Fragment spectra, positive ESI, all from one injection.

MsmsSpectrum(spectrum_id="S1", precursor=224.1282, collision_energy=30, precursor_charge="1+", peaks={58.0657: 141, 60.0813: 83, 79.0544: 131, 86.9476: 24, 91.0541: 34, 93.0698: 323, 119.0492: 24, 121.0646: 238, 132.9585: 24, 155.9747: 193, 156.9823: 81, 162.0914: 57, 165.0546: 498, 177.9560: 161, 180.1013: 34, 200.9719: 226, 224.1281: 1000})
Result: Ion formula C12H18NO3+; adduct and structure open. tR 9.0 min.
Peak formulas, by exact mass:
- m/z 58.0657 C3H8N+ loss of C9H10O3
- m/z 60.0813 C3H10N+ loss of C9H8O3
- m/z 79.0544 C6H7+ loss of C6H11NO3
- m/z 91.0541 C7H7+ loss of C5H11NO3
- m/z 93.0698 C7H9+ loss of C5H9NO3
- m/z 119.0492 C8H7O+ loss of C4H11NO2
- m/z 121.0646 C8H9O+ loss of C4H9NO2
- m/z 162.0914 C10H12NO+ loss of C2H6O2
- m/z 165.0546 C9H9O3+ loss of C3H9N
- m/z 180.1013 C10H14NO2+ loss of C2H4O
- m/z 224.1281 C12H18NO3+ (precursor)

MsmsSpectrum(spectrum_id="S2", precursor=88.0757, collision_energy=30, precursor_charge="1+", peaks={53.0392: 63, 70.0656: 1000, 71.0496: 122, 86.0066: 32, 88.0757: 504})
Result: Ion C4H10NO+, likely [M+H]+ of C4H9NO; structure open. tR 9.0 min.
Possible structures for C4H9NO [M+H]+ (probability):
- 3-iminobutan-2-ol, CC(=N)C(C)O 13%
- 4-iminobutan-2-ol, CC(O)CC=N 8%
- 4-iminobutan-1-ol, N=CCCCO 5%
- something else 74%
Peak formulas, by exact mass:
- m/z 53.0392 C4H5+ loss of H2O + NH3
- m/z 70.0656 C4H8N+ loss of H2O
- m/z 71.0496 C4H7O+ loss of NH3
- m/z 88.0757 C4H10NO+ (precursor)

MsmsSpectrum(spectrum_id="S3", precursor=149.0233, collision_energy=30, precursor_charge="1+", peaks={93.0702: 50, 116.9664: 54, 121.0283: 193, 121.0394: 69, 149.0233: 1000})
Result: Ion formula C8H5O3+; adduct and structure open. tR 9.0 min.
Peak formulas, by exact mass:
- m/z 121.0283 C7H5O2+ loss of CO
- m/z 149.0233 C8H5O3+ (precursor)

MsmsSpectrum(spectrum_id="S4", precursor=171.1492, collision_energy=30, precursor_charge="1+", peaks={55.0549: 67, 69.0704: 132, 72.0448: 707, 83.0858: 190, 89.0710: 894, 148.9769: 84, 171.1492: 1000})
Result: Ion C9H19N2O+, likely [M+H]+ of C9H18N2O; structure open. tR 9.1 min.
Possible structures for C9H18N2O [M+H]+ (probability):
- 3-Cyclohexyl-1,1-dimethylurea, CN(C)C(=O)NC1CCCCC1 28%
- something else 72%
Peak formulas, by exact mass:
- m/z 55.0549 C4H7+ loss of C5H12N2O
- m/z 69.0704 C5H9+ loss of C4H10N2O
- m/z 72.0448 C3H6NO+ loss of C6H13N
- m/z 83.0858 C6H11+ loss of C3H8N2O
- m/z 89.0710 C3H9N2O+ loss of C6H10
- m/z 171.1492 C9H19N2O+ (precursor)

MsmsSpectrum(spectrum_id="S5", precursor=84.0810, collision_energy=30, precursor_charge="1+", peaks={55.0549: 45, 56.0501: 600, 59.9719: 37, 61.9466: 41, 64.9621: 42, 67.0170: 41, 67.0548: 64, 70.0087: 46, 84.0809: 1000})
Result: Ion formula C5H10N+; adduct and structure open. tR 9.1 min.
Possible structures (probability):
- Prolinol, OCC1CCCN1 as [M+H-H2O]+ 21%
- piperidin-3-ol, OC1CCCNC1 as [M+H-H2O]+ 10%
- Tetrahydropyridine, C1=CNCCC1 as [M+H]+ 5%
- something else 64%
Peak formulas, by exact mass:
- m/z 55.0549 C4H7+ loss of CH3N
- m/z 56.0501 C3H6N+ loss of C2H4
- m/z 67.0548 C5H7+ loss of NH3
- m/z 84.0809 C5H10N+ (precursor)

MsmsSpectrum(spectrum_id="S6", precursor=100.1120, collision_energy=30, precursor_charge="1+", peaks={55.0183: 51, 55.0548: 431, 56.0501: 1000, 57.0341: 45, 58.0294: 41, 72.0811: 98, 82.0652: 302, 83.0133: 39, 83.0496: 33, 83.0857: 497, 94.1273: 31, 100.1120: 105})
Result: Ion C6H14N+, likely [M+H]+ of C6H13N; structure open. Likely class: Organonitrogen compounds. tR 9.1 min.
Possible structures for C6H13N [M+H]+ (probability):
- Cyclohexylamine, NC1CCCCC1 44%
- something else 56%
Peak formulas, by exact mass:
- m/z 55.0548 C4H7+ loss of C2H7N
- m/z 56.0501 C3H6N+ loss of C3H8
- m/z 72.0811 C4H10N+ loss of C2H4
- m/z 83.0857 C6H11+ loss of NH3
- m/z 100.1120 C6H14N+ (precursor)

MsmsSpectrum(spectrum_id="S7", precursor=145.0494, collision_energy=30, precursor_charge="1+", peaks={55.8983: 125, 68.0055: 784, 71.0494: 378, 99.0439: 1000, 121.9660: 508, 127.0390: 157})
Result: Ion formula C6H9O4+; adduct and structure open. tR 9.2 min.
Peak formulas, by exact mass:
- m/z 71.0494 C4H7O+ loss of C2H2O3
- m/z 99.0439 C5H7O2+ loss of CH2O2
- m/z 127.0390 C6H7O3+ loss of H2O

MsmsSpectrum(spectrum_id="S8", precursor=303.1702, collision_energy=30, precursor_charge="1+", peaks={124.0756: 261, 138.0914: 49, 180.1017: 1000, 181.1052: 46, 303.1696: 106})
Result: Tentative composition C17H23N2O3+. tR 9.2 min.
Peak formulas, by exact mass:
- m/z 124.0756 C7H10NO+ loss of C10H13NO2
- m/z 138.0914 C8H12NO+ loss of C9H11NO2
- m/z 180.1017 C10H14NO2+ loss of C7H9NO
- m/z 303.1696 C17H23N2O3+ (precursor)

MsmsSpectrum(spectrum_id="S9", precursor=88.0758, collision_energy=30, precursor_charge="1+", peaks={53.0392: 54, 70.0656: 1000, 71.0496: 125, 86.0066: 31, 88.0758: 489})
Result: Ion C4H10NO+, likely [M+H]+ of C4H9NO; structure open. tR 9.3 min.
Possible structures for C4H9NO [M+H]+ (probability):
- 3-iminobutan-2-ol, CC(=N)C(C)O 13%
- 4-iminobutan-2-ol, CC(O)CC=N 8%
- 4-iminobutan-1-ol, N=CCCCO 5%
- something else 74%
Peak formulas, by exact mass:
- m/z 53.0392 C4H5+ loss of H2O + NH3
- m/z 70.0656 C4H8N+ loss of H2O
- m/z 71.0496 C4H7O+ loss of NH3
- m/z 88.0758 C4H10NO+ (precursor)

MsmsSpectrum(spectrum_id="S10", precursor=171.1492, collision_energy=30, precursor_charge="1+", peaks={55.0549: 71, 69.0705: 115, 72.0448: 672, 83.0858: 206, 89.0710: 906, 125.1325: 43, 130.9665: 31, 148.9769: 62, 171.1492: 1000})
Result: Ion C9H19N2O+, likely [M+H]+ of C9H18N2O; structure open. tR 9.3 min.
Possible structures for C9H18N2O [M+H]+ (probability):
- 3-Cyclohexyl-1,1-dimethylurea, CN(C)C(=O)NC1CCCCC1 28%
- something else 72%
Peak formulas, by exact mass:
- m/z 55.0549 C4H7+ loss of C5H12N2O
- m/z 69.0705 C5H9+ loss of C4H10N2O
- m/z 72.0448 C3H6NO+ loss of C6H13N
- m/z 83.0858 C6H11+ loss of C3H8N2O
- m/z 89.0710 C3H9N2O+ loss of C6H10
- m/z 171.1492 C9H19N2O+ (precursor)

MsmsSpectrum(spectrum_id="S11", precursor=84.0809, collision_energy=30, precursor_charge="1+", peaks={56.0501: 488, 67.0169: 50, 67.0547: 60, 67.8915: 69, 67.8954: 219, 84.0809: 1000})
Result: Ion formula C5H10N+; adduct and structure open. tR 9.4 min.
Possible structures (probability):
- Prolinol, OCC1CCCN1 as [M+H-H2O]+ 11%
- Tetrahydropyridine, C1=CNCCC1 as [M+H]+ 3%
- piperidin-4-ol, OC1CCNCC1 as [M+H-H2O]+ 3%
- something else 83%
Peak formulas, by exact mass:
- m/z 56.0501 C3H6N+ loss of C2H4
- m/z 67.0547 C5H7+ loss of NH3
- m/z 84.0809 C5H10N+ (precursor)

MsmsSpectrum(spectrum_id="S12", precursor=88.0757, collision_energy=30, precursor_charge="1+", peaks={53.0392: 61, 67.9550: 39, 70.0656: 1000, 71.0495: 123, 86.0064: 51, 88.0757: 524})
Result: Ion C4H10NO+, likely [M+H]+ of C4H9NO; structure open. tR 9.5 min.
Possible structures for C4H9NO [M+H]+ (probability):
- 3-iminobutan-2-ol, CC(=N)C(C)O 13%
- 4-iminobutan-2-ol, CC(O)CC=N 8%
- 4-iminobutan-1-ol, N=CCCCO 5%
- something else 74%
Peak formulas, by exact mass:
- m/z 53.0392 C4H5+ loss of H2O + NH3
- m/z 70.0656 C4H8N+ loss of H2O
- m/z 71.0495 C4H7O+ loss of NH3
- m/z 88.0757 C4H10NO+ (precursor)

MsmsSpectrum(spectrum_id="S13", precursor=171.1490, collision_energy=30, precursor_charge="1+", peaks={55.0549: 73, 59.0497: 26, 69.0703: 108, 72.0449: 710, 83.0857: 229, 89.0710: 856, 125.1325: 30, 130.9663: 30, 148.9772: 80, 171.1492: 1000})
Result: Ion C9H19N2O+, likely [M+H]+ of C9H18N2O; structure open. tR 9.6 min.
Possible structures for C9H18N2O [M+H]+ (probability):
- 3-Cyclohexyl-1,1-dimethylurea, CN(C)C(=O)NC1CCCCC1 28%
- something else 72%
Peak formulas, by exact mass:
- m/z 55.0549 C4H7+ loss of C5H12N2O
- m/z 69.0703 C5H9+ loss of C4H10N2O
- m/z 72.0449 C3H6NO+ loss of C6H13N
- m/z 83.0857 C6H11+ loss of C3H8N2O
- m/z 89.0710 C3H9N2O+ loss of C6H10
- m/z 171.1492 C9H19N2O+ (precursor)

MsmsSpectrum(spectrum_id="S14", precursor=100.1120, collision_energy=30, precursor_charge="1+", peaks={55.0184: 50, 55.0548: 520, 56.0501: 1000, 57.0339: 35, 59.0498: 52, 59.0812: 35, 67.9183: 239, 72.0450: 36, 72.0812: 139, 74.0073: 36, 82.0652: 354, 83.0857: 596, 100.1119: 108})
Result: Ion C6H14N+, likely [M+H]+ of C6H13N; structure open. tR 9.8 min.
Possible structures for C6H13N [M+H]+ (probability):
- Cyclohexylamine, NC1CCCCC1 44%
- something else 56%
Peak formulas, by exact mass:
- m/z 55.0548 C4H7+ loss of C2H7N
- m/z 56.0501 C3H6N+ loss of C3H8
- m/z 72.0812 C4H10N+ loss of C2H4
- m/z 83.0857 C6H11+ loss of NH3
- m/z 100.1119 C6H14N+ (precursor)

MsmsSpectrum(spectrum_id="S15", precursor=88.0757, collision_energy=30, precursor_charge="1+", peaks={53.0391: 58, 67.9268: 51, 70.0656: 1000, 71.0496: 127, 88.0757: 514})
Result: Ion C4H10NO+, likely [M+H]+ of C4H9NO; structure open. tR 9.8 min.
Possible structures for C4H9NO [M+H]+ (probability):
- 3-iminobutan-2-ol, CC(=N)C(C)O 13%
- 4-iminobutan-2-ol, CC(O)CC=N 8%
- 4-iminobutan-1-ol, N=CCCCO 5%
- something else 74%
Peak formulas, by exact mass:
- m/z 53.0391 C4H5+ loss of H2O + NH3
- m/z 70.0656 C4H8N+ loss of H2O
- m/z 71.0496 C4H7O+ loss of NH3
- m/z 88.0757 C4H10NO+ (precursor)

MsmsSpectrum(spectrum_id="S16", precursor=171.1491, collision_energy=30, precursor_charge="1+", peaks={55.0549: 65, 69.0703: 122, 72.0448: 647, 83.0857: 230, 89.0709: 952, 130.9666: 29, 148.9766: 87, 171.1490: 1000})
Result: Ion C9H19N2O+, likely [M+H]+ of C9H18N2O; structure open. tR 9.9 min.
Possible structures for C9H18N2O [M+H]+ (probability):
- 3-Cyclohexyl-1,1-dimethylurea, CN(C)C(=O)NC1CCCCC1 28%
- something else 72%
Peak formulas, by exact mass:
- m/z 55.0549 C4H7+ loss of C5H12N2O
- m/z 69.0703 C5H9+ loss of C4H10N2O
- m/z 72.0448 C3H6NO+ loss of C6H13N
- m/z 83.0857 C6H11+ loss of C3H8N2O
- m/z 89.0709 C3H9N2O+ loss of C6H10
- m/z 171.1490 C9H19N2O+ (precursor)

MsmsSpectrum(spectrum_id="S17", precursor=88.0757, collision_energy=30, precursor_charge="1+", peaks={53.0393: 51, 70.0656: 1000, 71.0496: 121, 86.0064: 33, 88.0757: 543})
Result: Ion C4H10NO+, likely [M+H]+ of C4H9NO; structure open. tR 10.1 min.
Possible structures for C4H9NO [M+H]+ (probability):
- 3-iminobutan-2-ol, CC(=N)C(C)O 13%
- 4-iminobutan-2-ol, CC(O)CC=N 8%
- 4-iminobutan-1-ol, N=CCCCO 5%
- something else 74%
Peak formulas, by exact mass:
- m/z 53.0393 C4H5+ loss of H2O + NH3
- m/z 70.0656 C4H8N+ loss of H2O
- m/z 71.0496 C4H7O+ loss of NH3
- m/z 88.0757 C4H10NO+ (precursor)

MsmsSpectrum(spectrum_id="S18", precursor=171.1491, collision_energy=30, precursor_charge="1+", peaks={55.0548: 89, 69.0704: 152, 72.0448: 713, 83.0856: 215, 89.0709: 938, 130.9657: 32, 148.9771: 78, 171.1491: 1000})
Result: Ion C9H19N2O+, likely [M+H]+ of C9H18N2O; structure open. tR 10.1 min.
Possible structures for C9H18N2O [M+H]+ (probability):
- 3-Cyclohexyl-1,1-dimethylurea, CN(C)C(=O)NC1CCCCC1 28%
- something else 72%
Peak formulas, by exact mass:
- m/z 55.0548 C4H7+ loss of C5H12N2O
- m/z 69.0704 C5H9+ loss of C4H10N2O
- m/z 72.0448 C3H6NO+ loss of C6H13N
- m/z 83.0856 C6H11+ loss of C3H8N2O
- m/z 89.0709 C3H9N2O+ loss of C6H10
- m/z 171.1491 C9H19N2O+ (precursor)

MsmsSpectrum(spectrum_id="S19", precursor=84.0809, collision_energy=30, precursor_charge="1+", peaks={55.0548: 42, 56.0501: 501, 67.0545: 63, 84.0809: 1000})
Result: Ion formula C5H10N+; adduct and structure open. tR 10.2 min.
Possible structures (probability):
- Prolinol, OCC1CCCN1 as [M+H-H2O]+ 21%
- piperidin-3-ol, OC1CCCNC1 as [M+H-H2O]+ 10%
- Tetrahydropyridine, C1=CNCCC1 as [M+H]+ 5%
- something else 64%
Peak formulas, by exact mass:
- m/z 55.0548 C4H7+ loss of CH3N
- m/z 56.0501 C3H6N+ loss of C2H4
- m/z 67.0545 C5H7+ loss of NH3
- m/z 84.0809 C5H10N+ (precursor)

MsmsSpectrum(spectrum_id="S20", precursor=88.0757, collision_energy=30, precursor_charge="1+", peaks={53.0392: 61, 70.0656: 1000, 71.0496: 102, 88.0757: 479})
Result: Ion C4H10NO+, likely [M+H]+ of C4H9NO; structure open. tR 10.3 min.
Possible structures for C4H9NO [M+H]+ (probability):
- 3-iminobutan-2-ol, CC(=N)C(C)O 13%
- 4-iminobutan-2-ol, CC(O)CC=N 8%
- 4-iminobutan-1-ol, N=CCCCO 5%
- something else 74%
Peak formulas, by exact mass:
- m/z 53.0392 C4H5+ loss of H2O + NH3
- m/z 70.0656 C4H8N+ loss of H2O
- m/z 71.0496 C4H7O+ loss of NH3
- m/z 88.0757 C4H10NO+ (precursor)

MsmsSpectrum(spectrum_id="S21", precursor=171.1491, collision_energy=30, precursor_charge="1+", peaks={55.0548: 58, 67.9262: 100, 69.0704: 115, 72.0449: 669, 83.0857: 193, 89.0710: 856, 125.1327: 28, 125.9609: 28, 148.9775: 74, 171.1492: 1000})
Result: Ion C9H19N2O+, likely [M+H]+ of C9H18N2O; structure open. tR 10.4 min.
Possible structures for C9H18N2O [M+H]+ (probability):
- 3-Cyclohexyl-1,1-dimethylurea, CN(C)C(=O)NC1CCCCC1 28%
- something else 72%
Peak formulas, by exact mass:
- m/z 55.0548 C4H7+ loss of C5H12N2O
- m/z 69.0704 C5H9+ loss of C4H10N2O
- m/z 72.0449 C3H6NO+ loss of C6H13N
- m/z 83.0857 C6H11+ loss of C3H8N2O
- m/z 89.0710 C3H9N2O+ loss of C6H10
- m/z 171.1492 C9H19N2O+ (precursor)

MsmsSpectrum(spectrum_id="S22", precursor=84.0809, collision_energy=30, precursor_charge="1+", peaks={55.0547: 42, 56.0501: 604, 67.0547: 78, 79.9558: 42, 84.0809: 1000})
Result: Ion formula C5H10N+; adduct and structure open. tR 10.4 min.
Possible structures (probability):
- Prolinol, OCC1CCCN1 as [M+H-H2O]+ 21%
- piperidin-3-ol, OC1CCCNC1 as [M+H-H2O]+ 10%
- Tetrahydropyridine, C1=CNCCC1 as [M+H]+ 5%
- something else 64%
Peak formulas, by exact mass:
- m/z 55.0547 C4H7+ loss of CH3N
- m/z 56.0501 C3H6N+ loss of C2H4
- m/z 67.0547 C5H7+ loss of NH3
- m/z 84.0809 C5H10N+ (precursor)

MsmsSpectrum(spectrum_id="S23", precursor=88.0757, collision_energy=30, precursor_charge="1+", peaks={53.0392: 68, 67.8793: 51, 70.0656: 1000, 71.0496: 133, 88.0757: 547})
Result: Ion C4H10NO+, likely [M+H]+ of C4H9NO; structure open. tR 10.6 min.
Possible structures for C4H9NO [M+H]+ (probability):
- 3-iminobutan-2-ol, CC(=N)C(C)O 13%
- 4-iminobutan-2-ol, CC(O)CC=N 8%
- 4-iminobutan-1-ol, N=CCCCO 5%
- something else 74%
Peak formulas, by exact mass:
- m/z 53.0392 C4H5+ loss of H2O + NH3
- m/z 70.0656 C4H8N+ loss of H2O
- m/z 71.0496 C4H7O+ loss of NH3
- m/z 88.0757 C4H10NO+ (precursor)

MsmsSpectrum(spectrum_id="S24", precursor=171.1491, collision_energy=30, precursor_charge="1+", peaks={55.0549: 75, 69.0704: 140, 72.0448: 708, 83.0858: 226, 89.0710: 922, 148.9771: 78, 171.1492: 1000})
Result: Ion C9H19N2O+, likely [M+H]+ of C9H18N2O; structure open. tR 10.6 min.
Possible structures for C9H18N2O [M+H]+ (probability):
- 3-Cyclohexyl-1,1-dimethylurea, CN(C)C(=O)NC1CCCCC1 28%
- something else 72%
Peak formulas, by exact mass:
- m/z 55.0549 C4H7+ loss of C5H12N2O
- m/z 69.0704 C5H9+ loss of C4H10N2O
- m/z 72.0448 C3H6NO+ loss of C6H13N
- m/z 83.0858 C6H11+ loss of C3H8N2O
- m/z 89.0710 C3H9N2O+ loss of C6H10
- m/z 171.1492 C9H19N2O+ (precursor)

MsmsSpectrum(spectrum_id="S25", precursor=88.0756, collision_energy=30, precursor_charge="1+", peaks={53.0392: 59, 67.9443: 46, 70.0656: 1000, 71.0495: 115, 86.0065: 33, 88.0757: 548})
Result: Ion C4H10NO+, likely [M+H]+ of C4H9NO; structure open. tR 10.8 min.
Possible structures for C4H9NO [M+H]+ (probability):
- 3-iminobutan-2-ol, CC(=N)C(C)O 13%
- 4-iminobutan-2-ol, CC(O)CC=N 8%
- 4-iminobutan-1-ol, N=CCCCO 5%
- something else 74%
Peak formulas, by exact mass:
- m/z 53.0392 C4H5+ loss of H2O + NH3
- m/z 70.0656 C4H8N+ loss of H2O
- m/z 71.0495 C4H7O+ loss of NH3
- m/z 88.0757 C4H10NO+ (precursor)

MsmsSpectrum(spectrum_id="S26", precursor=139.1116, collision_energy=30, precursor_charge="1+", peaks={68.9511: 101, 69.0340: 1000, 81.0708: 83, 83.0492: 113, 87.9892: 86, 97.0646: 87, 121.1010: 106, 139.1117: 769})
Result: C9H14O, seen as [M+H]+. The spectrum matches Isophorone, CC1=CC(=O)CC(C)(C)C1 (MSI level 2). Compound class: Organic oxygen compounds / Organooxygen compounds. tR 10.9 min.
Peak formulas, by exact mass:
- m/z 69.0340 C4H5O+ loss of C5H10
- m/z 81.0708 C6H9+ loss of C3H6O
- m/z 83.0492 C5H7O+ loss of C4H8
- m/z 97.0646 C6H9O+ loss of C3H6
- m/z 121.1010 C9H13+ loss of H2O
- m/z 139.1117 C9H15O+ (precursor)

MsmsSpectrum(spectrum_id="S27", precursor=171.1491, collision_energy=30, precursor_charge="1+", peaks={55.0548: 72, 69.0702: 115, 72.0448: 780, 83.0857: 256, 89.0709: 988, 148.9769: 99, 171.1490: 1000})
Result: Ion C9H19N2O+, likely [M+H]+ of C9H18N2O; structure open. tR 10.9 min.
Possible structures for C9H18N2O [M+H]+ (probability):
- 3-Cyclohexyl-1,1-dimethylurea, CN(C)C(=O)NC1CCCCC1 28%
- something else 72%
Peak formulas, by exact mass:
- m/z 55.0548 C4H7+ loss of C5H12N2O
- m/z 69.0702 C5H9+ loss of C4H10N2O
- m/z 72.0448 C3H6NO+ loss of C6H13N
- m/z 83.0857 C6H11+ loss of C3H8N2O
- m/z 89.0709 C3H9N2O+ loss of C6H10
- m/z 171.1490 C9H19N2O+ (precursor)

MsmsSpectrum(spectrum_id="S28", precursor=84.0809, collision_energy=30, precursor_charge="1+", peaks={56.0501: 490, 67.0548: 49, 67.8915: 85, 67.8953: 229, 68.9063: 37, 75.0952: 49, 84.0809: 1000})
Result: Ion formula C5H10N+; adduct and structure open. tR 11.0 min.
Possible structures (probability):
- Prolinol, OCC1CCCN1 as [M+H-H2O]+ 11%
- Tetrahydropyridine, C1=CNCCC1 as [M+H]+ 3%
- piperidin-4-ol, OC1CCNCC1 as [M+H-H2O]+ 3%
- something else 83%
Peak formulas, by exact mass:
- m/z 56.0501 C3H6N+ loss of C2H4
- m/z 67.0548 C5H7+ loss of NH3
- m/z 84.0809 C5H10N+ (precursor)

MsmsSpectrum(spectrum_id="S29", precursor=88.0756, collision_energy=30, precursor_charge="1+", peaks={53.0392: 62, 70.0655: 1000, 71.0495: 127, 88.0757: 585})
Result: Ion formula C4H10NO+; adduct and structure open. tR 11.1 min.
Peak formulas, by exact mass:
- m/z 53.0392 C4H5+ loss of H2O + NH3
- m/z 70.0655 C4H8N+ loss of H2O
- m/z 71.0495 C4H7O+ loss of NH3
- m/z 88.0757 C4H10NO+ (precursor)

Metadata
Mass spectrometer: Thermo Scientific Q Exactive Plus
